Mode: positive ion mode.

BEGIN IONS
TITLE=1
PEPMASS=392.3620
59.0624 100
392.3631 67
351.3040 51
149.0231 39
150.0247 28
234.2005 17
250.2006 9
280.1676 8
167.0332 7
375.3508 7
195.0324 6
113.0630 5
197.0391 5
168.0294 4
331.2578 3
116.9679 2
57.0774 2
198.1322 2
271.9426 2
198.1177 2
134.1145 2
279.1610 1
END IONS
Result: Not annotated. Retention 3.4 min.

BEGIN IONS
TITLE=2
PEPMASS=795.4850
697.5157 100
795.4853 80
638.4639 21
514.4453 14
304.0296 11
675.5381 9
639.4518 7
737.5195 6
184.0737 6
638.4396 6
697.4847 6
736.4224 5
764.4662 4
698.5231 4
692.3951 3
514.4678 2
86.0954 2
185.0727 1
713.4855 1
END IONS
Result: No annotation. Retention 5.3 min.

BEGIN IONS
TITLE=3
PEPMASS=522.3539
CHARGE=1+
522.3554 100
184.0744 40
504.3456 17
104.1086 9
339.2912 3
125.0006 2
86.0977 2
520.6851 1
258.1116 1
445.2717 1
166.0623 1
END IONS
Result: Fragments are those of a lysophosphatidylcholine. Mass fits LPC 18:1, C26H52NO7P, as [M+H]+. Double-bond position and branching are not determined. Retention 1.9 min.
Annotated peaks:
  125.0006 C2H6O4P+
  184.0744 C5H15NO4P+
  339.2912 C21H39O3+ (C5H14NO4P lost)
  504.3456 C26H51NO6P+ (H2O lost)
  522.3554 C26H53NO7P+ (precursor)

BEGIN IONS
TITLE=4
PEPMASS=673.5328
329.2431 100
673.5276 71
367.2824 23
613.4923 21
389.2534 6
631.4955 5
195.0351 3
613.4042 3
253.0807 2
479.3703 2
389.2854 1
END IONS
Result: No annotation. Retention 3.4 min.

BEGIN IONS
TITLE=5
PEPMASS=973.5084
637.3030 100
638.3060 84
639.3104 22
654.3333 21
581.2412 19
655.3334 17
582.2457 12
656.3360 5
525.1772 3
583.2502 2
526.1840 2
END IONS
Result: Not annotated. Retention 2.8 min.

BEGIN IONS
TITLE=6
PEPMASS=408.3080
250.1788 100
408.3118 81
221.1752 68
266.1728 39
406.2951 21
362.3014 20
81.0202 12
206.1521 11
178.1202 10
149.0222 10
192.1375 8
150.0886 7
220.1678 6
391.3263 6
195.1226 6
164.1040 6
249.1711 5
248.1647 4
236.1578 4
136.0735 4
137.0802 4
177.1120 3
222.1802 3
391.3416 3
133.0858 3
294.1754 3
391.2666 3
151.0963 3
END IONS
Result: No annotation. Retention 3.1 min.

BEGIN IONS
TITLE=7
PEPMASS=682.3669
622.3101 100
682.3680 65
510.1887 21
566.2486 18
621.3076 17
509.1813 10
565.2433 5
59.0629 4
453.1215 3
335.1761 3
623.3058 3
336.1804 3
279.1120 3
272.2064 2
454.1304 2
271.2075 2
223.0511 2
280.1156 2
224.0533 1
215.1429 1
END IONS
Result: No confident match or formula. Retention 4.8 min.

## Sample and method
Sample origin: Homo sapiens
Sample: clinical group: healthy control; material: fasted plasma; method: positive mode QTOF
Dataset: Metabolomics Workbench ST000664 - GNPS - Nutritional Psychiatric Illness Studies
